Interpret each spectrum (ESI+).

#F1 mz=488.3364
161.0943:4[C11H13O+] 161.1310:15[C12H17+] 162.1333:4 213.1624:3[C16H21+] 271.2054:23[C19H27O+] 381.2816:10 410.3063:12 428.3136:41[C27H42NO3+ (C2H4O2 lost)] 429.3182:14 430.3247:6 470.3299:8 485.2830:4 486.3175:3 488.3358:100[C29H46NO5+ (precursor)]
ID: Ion C29H46NO5+, likely [M+H]+ of C29H45NO5; structure open. Likely class: Steroids and steroid derivatives. Eluted at 4.4 min.

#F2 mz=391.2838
133.1001:8[C10H13+] 147.1183:9 201.1629:8[C15H21+ (C9H18O4 lost)] 215.1776:35[C16H23+ (C8H16O4 lost)] 309.2590:15 327.2668:85[C23H35O+ (CH2O2 + H2O lost)] 328.2702:20 337.2523:19[C24H33O+ (3 H2O lost)] 355.2634:41[C24H35O2+ (2 H2O lost)] 356.2646:12 373.2719:100[C24H37O3+ (H2O lost)] 374.2755:18 389.2613:6 391.2827:15[C24H39O4+ (precursor)]
ID: C24H38O4, [M+H]+: 12-Ketolithocholic acid or an isomer (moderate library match). CC(CCC(=O)O)C1CCC2C3CCC4CC(O)CCC4(C)C3CC(=O)C12C. Class: Lipids and lipid-like molecules > Steroids and steroid derivatives. Eluted at 4.8 min.

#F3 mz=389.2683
145.1004:26[C11H13+] 199.1459:11[C15H19+ (C9H18O4 lost)] 213.1624:12[C16H21+ (C8H16O4 lost)] 215.1772:16[C16H23+ (C8H14O4 lost)] 309.2564:66[C23H33+ (CH4O4 lost)] 325.2523:64 326.2596:12 337.2529:23 353.2486:22 355.2619:95 371.2577:63[C24H35O3+ (H2O lost)] 372.2592:12 373.2720:100 374.2783:9
ID: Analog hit: methyl (3alpha)-3-hydroxy-12-oxocholan-24-oate | COC(=O)CCC(C)C1CCC2C3CCC4CC(O)CCC4(C)C3CC(=O)C12C | [M+H]+ | delta -16.0313 | -CH4. That gives C24H36O4 ([M+H]+). Treat the relationship as a lead only. Eluted at 5.0 min.

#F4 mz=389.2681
145.1001:13[C11H13+] 147.1160:15[C11H15+] 199.1473:9[C15H19+ (C9H18O4 lost)] 213.1620:9[C16H21+ (C8H16O4 lost)] 309.2578:26[C23H33+ (CH4O4 lost)] 325.2517:40[C23H33O+ (CH2O2 + H2O lost)] 326.2545:7 337.2517:10 353.2466:17[C24H33O2+ (2 H2O lost)] 355.2622:39 371.2570:100[C24H35O3+ (H2O lost)] 372.2611:23 373.2723:45 389.2672:7[C24H37O4+ (precursor)]
ID: The ion is C24H37O4+. Likely class: Steroids and steroid derivatives. Eluted at 5.1 min.

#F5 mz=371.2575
107.0855:19[C8H11+] 121.0990:16[C9H13+] 133.1006:14[C10H13+] 147.1133:20 159.1148:14[C12H15+] 169.1015:15 213.1620:24[C16H21+ (C8H14O3 lost)] 215.1818:31 231.1777:13 325.2527:85[C23H33O+ (CH2O2 lost)] 326.2579:36 353.2509:19 354.2465:15 371.2562:100[C24H35O3+ (precursor)]
ID: The ion is C24H35O3+. Likely class: Steroids and steroid derivatives. Eluted at 5.0 min.
Structure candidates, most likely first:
  3,12-Diketocholanic acid, CC(CCC(=O)O)C1CCC2C3CCC4CC(=O)CCC4(C)C3CC(=O)C12C as [M+H-H2O]+: 26%
  CC(CC(=O)C(=O)O)C1CCC2C3C=CC4=CCCCC4(C)C3CCC12C as [M+H]+: 4%
  3,6-Diketocholanic acid, CC(CCC(=O)O)C1CCC2C3CC(=O)C4CC(=O)CCC4(C)C3CCC12C as [M+H-H2O]+: 3%
  3,7-Diketocholanic acid, CC(CCC(=O)O)C1CCC2C3C(=O)CC4CC(=O)CCC4(C)C3CCC12C as [M+H-H2O]+: 3%
  3beta-Hydroxy-19-oxochol-5-en-24-oic Acid, CC(CCC(=O)O)C1CCC2C3CC=C4CC(O)CCC4(C=O)C3CCC12C as [M+H-H2O]+: 3%
  none of these: 61%

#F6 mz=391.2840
121.1004:8[C9H13+] 147.1158:9[C11H15+] 201.1617:6[C15H21+ (C9H18O4 lost)] 215.1794:24[C16H23+ (C8H16O4 lost)] 261.1812:9[C17H25O2+ (C7H14O2 lost)] 309.2560:15[C23H33+ (CH6O4 lost)] 327.2670:61[C23H35O+ (CH2O2 + H2O lost)] 328.2707:10 337.2497:12[C24H33O+ (3 H2O lost)] 355.2620:43[C24H35O2+ (2 H2O lost)] 356.2654:7 373.2732:100[C24H37O3+ (H2O lost)] 374.2759:19 391.2833:16[C24H39O4+ (precursor)]
ID: [M+H]+ of C24H38O4. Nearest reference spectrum 12-Ketolithocholic acid, CC(CCC(=O)O)C1CCC2C3CCC4CC(O)CCC4(C)C3CC(=O)C12C; the fit is partial, so an isomer is as likely. (Lipids and lipid-like molecules / Steroids and steroid derivatives). Eluted at 4.8 min.

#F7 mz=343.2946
183.1729:2 240.2311:100[C15H30NO+ (C4H9NO2 lost)] 241.2346:20 343.2939:14[C19H39N2O3+ (precursor)]
ID: The ion is C19H39N2O3+. Likely class: Carboxylic acids and derivatives. Eluted at 4.6 min.

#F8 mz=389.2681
145.0999:7[C11H13+] 147.1158:12[C11H15+] 199.1469:5[C15H19+ (C9H18O4 lost)] 213.1629:5[C16H21+ (C8H16O4 lost)] 307.2418:5[C23H31+ (CH6O4 lost)] 325.2518:37[C23H33O+ (CH2O2 + H2O lost)] 326.2547:8 335.2359:5[C24H31O+ (3 H2O lost)] 353.2470:17[C24H33O2+ (2 H2O lost)] 355.2614:4 371.2574:100[C24H35O3+ (H2O lost)] 372.2606:23 373.2709:5 389.2679:8[C24H37O4+ (precursor)]
ID: The ion is C24H37O4+. Likely class: Steroids and steroid derivatives. Eluted at 5.1 min.

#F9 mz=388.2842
139.0719:18 147.1219:21 187.1467:17[C14H19+] 193.1144:25 199.1453:19[C15H19+ (C9H19NO3 lost)] 307.2469:36 325.2567:48 353.2459:21[C24H33O2+ (H2O + NH3 lost)] 371.2127:18 371.2568:100[C24H35O3+ (NH3 lost)] 372.2607:35 386.2103:17 386.3128:18 388.2792:37[C24H38NO3+ (precursor)]
ID: The ion is C24H38NO3+. Eluted at 4.6 min.

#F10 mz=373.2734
145.1001:16[C11H13+] 147.1144:23 161.1316:37[C12H17+] 173.1327:15 199.1468:23[C15H19+ (C9H18O3 lost)] 201.1625:25[C15H21+ (C9H16O3 lost)] 215.1791:29[C16H23+ (C8H14O3 lost)] 309.2563:29[C23H33+ (CH2O2 + H2O lost)] 319.2386:18[C24H31+ (3 H2O lost)] 327.2664:60[C23H35O+ (CH2O2 lost)] 337.2471:31 355.2627:100[C24H35O2+ (H2O lost)] 356.2656:33 373.2709:93[C24H37O3+ (precursor)]
ID: The ion is C24H37O3+. Likely class: Steroids and steroid derivatives. Eluted at 4.8 min.

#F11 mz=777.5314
147.1161:7[C11H15+] 307.2412:6[C23H31+] 309.2564:5[C23H33+] 325.2520:45[C23H33O+] 326.2553:9 335.2357:7[C24H31O+] 353.2473:18[C24H33O2+] 355.2620:6[C24H35O2+] 371.2576:100[C24H35O3+] 372.2608:26 373.2700:10[C24H37O3+] 389.2682:86[C24H37O4+] 390.2711:26 391.2819:16[C24H39O4+]
ID: The ion is C48H73O8+. Likely class: Steroids and steroid derivatives. Eluted at 5.1 min.

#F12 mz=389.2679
145.1002:7[C11H13+] 147.1158:12[C11H15+] 199.1475:5[C15H19+ (C9H18O4 lost)] 213.1631:5[C16H21+ (C8H16O4 lost)] 307.2409:6[C23H31+ (CH6O4 lost)] 325.2516:42[C23H33O+ (CH2O2 + H2O lost)] 326.2548:9 335.2359:6[C24H31O+ (3 H2O lost)] 353.2463:18[C24H33O2+ (2 H2O lost)] 354.2504:4 371.2572:100[C24H35O3+ (H2O lost)] 372.2604:22 373.2668:4 389.2679:8[C24H37O4+ (precursor)]
ID: The ion is C24H37O4+. Likely class: Steroids and steroid derivatives. Eluted at 5.1 min.

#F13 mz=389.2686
133.1000:7[C10H13+] 147.1168:9[C11H15+] 159.1156:10[C12H15+] 199.1461:11[C15H19+ (C9H18O4 lost)] 215.1790:22[C16H23+ (C8H14O4 lost)] 325.2501:100[C23H33O+ (CH2O2 + H2O lost)] 326.2516:10 335.2344:10[C24H31O+ (3 H2O lost)] 353.2476:29[C24H33O2+ (2 H2O lost)] 355.2636:8 369.2418:8 371.2576:60[C24H35O3+ (H2O lost)] 372.2590:9 389.2649:8[C24H37O4+ (precursor)]
ID: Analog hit: a known compound | CC(C=CC(=O)O)C1CCC2C3CCC4CC(O)CCC4(C)C3CC(O)C12C | [M+H-H2O]+ | delta +15.9949 | +O. Ion formula C24H37O4+. Treat the relationship as a lead only. Eluted at 5.0 min.

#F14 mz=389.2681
147.1156:7[C11H15+] 215.1785:30[C16H23+ (C8H14O4 lost)] 229.1583:17[C16H21O+ (C8H16O3 lost)] 231.1703:7 325.2523:100[C23H33O+ (CH2O2 + H2O lost)] 326.2556:27 335.2381:11 353.2454:31[C24H33O2+ (2 H2O lost)] 354.2487:8 355.2631:10 371.2579:75[C24H35O3+ (H2O lost)] 372.2598:15 373.2746:9 389.2705:7
ID: The ion is C24H37O4+. Likely class: Steroids and steroid derivatives. Eluted at 5.0 min.

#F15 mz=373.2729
107.0861:16 147.1150:19[C11H15+] 159.1134:14 161.1292:15 175.1487:11 185.1301:13[C14H17+ (C10H20O3 lost)] 215.1777:13[C16H23+ (C8H14O3 lost)] 309.2520:18 327.2706:52 337.2466:31 338.2554:15 355.2610:100[C24H35O2+ (H2O lost)] 356.2693:22 373.2724:64[C24H37O3+ (precursor)]
ID: The ion is C24H37O3+. Likely class: Steroids and steroid derivatives. Eluted at 4.9 min.

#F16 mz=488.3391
161.1296:11 165.0874:4 178.1211:3[C11H16NO+] 271.2054:13[C19H27O+] 381.2764:4[C26H37O2+ (C3H9NO3 lost)] 382.2818:4 410.3074:13 411.3111:4 428.2759:3[C26H38NO4+ (C3H8O lost)] 428.3141:45[C27H42NO3+ (C2H4O2 lost)] 429.3202:8 470.3276:5 471.3087:3[C29H43O5+ (NH3 lost)] 488.3363:100[C29H46NO5+ (precursor)]
ID: Ion C29H46NO5+, likely [M+H]+ of C29H45NO5; structure open. Likely class: Steroids and steroid derivatives. Eluted at 4.4 min.

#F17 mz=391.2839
145.1000:21[C11H13+] 149.1310:8[C11H17+] 199.1468:9[C15H19+ (C9H20O4 lost)] 201.1630:7[C15H21+ (C9H18O4 lost)] 213.1626:7[C16H21+ (C8H18O4 lost)] 215.1781:10[C16H23+ (C8H16O4 lost)] 309.2571:66[C23H33+ (CH6O4 lost)] 310.2598:14 337.2519:23[C24H33O+ (3 H2O lost)] 355.2625:89[C24H35O2+ (2 H2O lost)] 356.2654:19 373.2732:100[C24H37O3+ (H2O lost)] 374.2765:22 391.2834:25[C24H39O4+ (precursor)]
ID: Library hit: 12-Ketolithocholic acid; C24H38O4; [M+H]+; C1(C(C)CCC(=O)O)CCC2C3CCC4CC(O)CCC4(C)C3CC(=O)C12C. Belongs to Lipids and lipid-like molecules > Steroids and steroid derivatives. Possibly an in-source product of F11. Eluted at 5.0 min.

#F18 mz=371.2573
145.0992:29[C11H13+] 147.1163:32[C11H15+] 159.1162:8[C12H15+] 171.1148:8[C13H15+] 197.1306:9[C15H17+ (C9H18O3 lost)] 199.1474:24[C15H19+ (C9H16O3 lost)] 307.2416:12[C23H31+ (CH2O2 + H2O lost)] 309.2547:21[C23H33+ (CH2O3 lost)] 325.2520:73[C23H33O+ (CH2O2 lost)] 326.2550:17 335.2360:8[C24H31O+ (2 H2O lost)] 353.2462:29[C24H33O2+ (H2O lost)] 355.2623:14 371.2577:100[C24H35O3+ (precursor)]
ID: The ion is C24H35O3+. Likely class: Steroids and steroid derivatives. Possibly formed in the source. Eluted at 5.1 min.

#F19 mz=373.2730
105.0712:11 147.1178:20 149.1313:12[C11H17+] 159.1162:23[C12H15+] 161.1320:28[C12H17+] 171.1176:13 215.1787:28[C16H23+ (C8H14O3 lost)] 255.1701:11 309.2553:28[C23H33+ (CH2O2 + H2O lost)] 327.2658:40[C23H35O+ (CH2O2 lost)] 337.2500:28[C24H33O+ (2 H2O lost)] 355.2624:100[C24H35O2+ (H2O lost)] 356.2729:23 373.2714:75[C24H37O3+ (precursor)]
ID: The ion is C24H37O3+. Likely class: Steroids and steroid derivatives. Eluted at 4.9 min.

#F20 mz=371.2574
145.1002:18[C11H13+] 147.1159:39[C11H15+] 161.1319:7[C12H17+] 197.1311:7[C15H17+ (C9H18O3 lost)] 199.1477:15[C15H19+ (C9H16O3 lost)] 211.1484:7 213.1621:10[C16H21+ (C8H14O3 lost)] 307.2419:12[C23H31+ (CH2O2 + H2O lost)] 325.2518:81[C23H33O+ (CH2O2 lost)] 326.2549:16 335.2371:10[C24H31O+ (2 H2O lost)] 353.2464:28[C24H33O2+ (H2O lost)] 354.2508:8 371.2572:100[C24H35O3+ (precursor)]
ID: The ion is C24H35O3+. Likely class: Steroids and steroid derivatives. Possibly formed in the source. Eluted at 5.1 min.

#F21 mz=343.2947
183.1729:3 240.2308:100[C15H30NO+ (C4H9NO2 lost)] 241.2331:14 343.2950:12[C19H39N2O3+ (precursor)]
ID: The ion is C19H39N2O3+. Likely class: Carboxylic acids and derivatives. Eluted at 4.6 min.

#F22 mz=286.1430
84.0780:4 86.0972:6 101.0983:3 112.0758:4[C6H10NO+ (C11H10O2 lost)] 115.0536:11[C9H7+ (C8H13NO3 lost)] 131.0466:3 135.0424:22[C8H7O2+ (C9H13NO lost)] 143.0474:15[C10H7O+ (C7H13NO2 lost)] 171.0433:9[C11H7O2+ (C6H13NO lost)] 173.0613:5 201.0538:78[C12H9O3+ (C5H11N lost)] 202.0581:15 225.1856:4 286.1422:100[C17H20NO3+ (precursor)]
ID: Formula C17H19NO3, ion [M+H]+. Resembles Piperine (O=C(C=CC=Cc1ccc2c(c1)OCO2)N1CCCCC1) but not peak for peak; possibly an isomer. Compound class: Alkaloids and derivatives. Eluted at 4.9 min.

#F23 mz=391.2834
121.0984:7 147.1163:9[C11H15+] 159.1141:7 213.1631:7[C16H21+ (C8H18O4 lost)] 215.1783:25[C16H23+ (C8H16O4 lost)] 233.1886:7 309.2546:15[C23H33+ (CH6O4 lost)] 327.2666:78[C23H35O+ (CH2O2 + H2O lost)] 328.2724:14 337.2506:10[C24H33O+ (3 H2O lost)] 355.2623:43[C24H35O2+ (2 H2O lost)] 373.2731:100[C24H37O3+ (H2O lost)] 374.2782:22 391.2834:15[C24H39O4+ (precursor)]
ID: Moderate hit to 12-Ketolithocholic acid, CC(CCC(=O)O)C1CCC2C3CCC4CC(O)CCC4(C)C3CC(=O)C12C; C24H38O4 as [M+H]+. The formula is firmer than the structure. Class: Lipids and lipid-like molecules > Steroids and steroid derivatives. Eluted at 4.7 min.

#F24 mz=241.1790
81.0691:3[C6H9+ (C8H16O3 lost)] 83.0504:1 93.0698:2[C7H9+ (C7H16O3 lost)] 95.0867:1 121.0994:3[C9H13+ (C5H12O3 lost)] 123.1158:2[C9H15+ (C5H10O3 lost)] 141.1260:17[C9H17O+ (C5H8O2 lost)] 163.1445:1 177.1650:2 181.1568:10[C12H21O+ (C2H4O2 lost)] 195.1716:2[C13H23O+ (CH2O2 lost)] 199.1682:3[C12H23O2+ (C2H2O lost)] 223.1706:2 241.1788:100[C14H25O3+ (precursor)]
ID: The ion is C14H25O3+. Eluted at 4.8 min.

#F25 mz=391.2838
147.1158:8[C11H15+] 161.1313:8[C12H17+] 199.1471:6[C15H19+ (C9H20O4 lost)] 201.1633:5[C15H21+ (C9H18O4 lost)] 215.1787:9[C16H23+ (C8H16O4 lost)] 309.2577:15[C23H33+ (CH6O4 lost)] 327.2673:35[C23H35O+ (CH2O2 + H2O lost)] 328.2711:8 337.2520:19[C24H33O+ (3 H2O lost)] 355.2622:67[C24H35O2+ (2 H2O lost)] 356.2656:16 373.2733:100[C24H37O3+ (H2O lost)] 374.2767:20 391.2848:30[C24H39O4+ (precursor)]
ID: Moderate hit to 12-Ketolithocholic acid, CC12CCC(O)CC1CCC1C2CC(=O)C2(C)C(C(C)CCC(=O)O)CCC12; C24H38O4 as [M+H]+. The formula is firmer than the structure. Belongs to Steroids and steroid derivatives. Eluted at 4.8 min.

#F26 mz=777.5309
147.1160:6[C11H15+] 199.1466:3 307.2408:4 325.2520:31[C23H33O+] 326.2554:7 335.2366:4[C24H31O+] 353.2467:13[C24H33O2+] 354.2501:3 371.2572:78[C24H35O3+] 372.2605:19 373.2662:3 389.2679:100[C24H37O4+] 390.2717:26 391.2769:6
ID: The ion is C48H73O8+. Likely class: Steroids and steroid derivatives. Eluted at 5.1 min.

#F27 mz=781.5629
145.1002:3 171.1372:3 199.1467:3 215.1784:3 309.2573:27[C23H33+] 310.2602:6 337.2521:9[C24H33O+] 355.2626:34[C24H35O2+] 356.2662:9 373.2735:40[C24H37O3+] 374.2763:11 391.2840:100[C24H39O4+] 392.2870:28 393.2905:4
ID: The ion is C48H77O8+. Likely class: Steroids and steroid derivatives. Eluted at 5.0 min.

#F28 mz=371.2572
145.1003:23[C11H13+] 147.1160:41[C11H15+] 161.1314:8[C12H17+] 165.1260:8[C11H17O+] 197.1314:9[C15H17+ (C9H18O3 lost)] 199.1466:15[C15H19+ (C9H16O3 lost)] 211.1479:8[C16H19+ (C8H16O3 lost)] 213.1620:9[C16H21+ (C8H14O3 lost)] 307.2407:12[C23H31+ (CH2O2 + H2O lost)] 325.2517:84[C23H33O+ (CH2O2 lost)] 326.2545:17 335.2357:10[C24H31O+ (2 H2O lost)] 353.2468:27[C24H33O2+ (H2O lost)] 371.2567:100[C24H35O3+ (precursor)]
ID: The ion is C24H35O3+. Likely class: Steroids and steroid derivatives. Possibly formed in the source. Eluted at 5.1 min.

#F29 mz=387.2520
97.0642:10[C6H9O+] 109.0653:6 121.0652:6 147.0781:7[C10H11O+] 157.0973:5 323.2356:30[C23H31O+ (CH2O2 + H2O lost)] 324.2392:7 333.2218:10 351.2285:18[C24H31O2+ (2 H2O lost)] 369.2406:100[C24H33O3+ (H2O lost)] 370.2437:20 371.2471:5 385.2354:8 387.2514:68[C24H35O4+ (precursor)]
ID: The ion is C24H35O4+. Likely class: Steroids and steroid derivatives. Eluted at 4.7 min.

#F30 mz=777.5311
147.1159:7[C11H15+] 213.1631:4 307.2415:5[C23H31+] 325.2521:43[C23H33O+] 326.2556:10 335.2366:6[C24H31O+] 353.2468:17[C24H33O2+] 354.2499:4 371.2575:100[C24H35O3+] 372.2609:25 373.2676:6 389.2681:90[C24H37O4+] 390.2712:27 391.2803:9[C24H39O4+]
ID: The ion is C48H73O8+. Likely class: Steroids and steroid derivatives. Eluted at 5.1 min.

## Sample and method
Species: Homo sapiens
Mass spectrometer: maXis
Study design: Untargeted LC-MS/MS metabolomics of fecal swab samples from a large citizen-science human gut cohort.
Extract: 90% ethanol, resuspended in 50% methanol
Material: feces
Project: AmericanGut3K dataset
Accession: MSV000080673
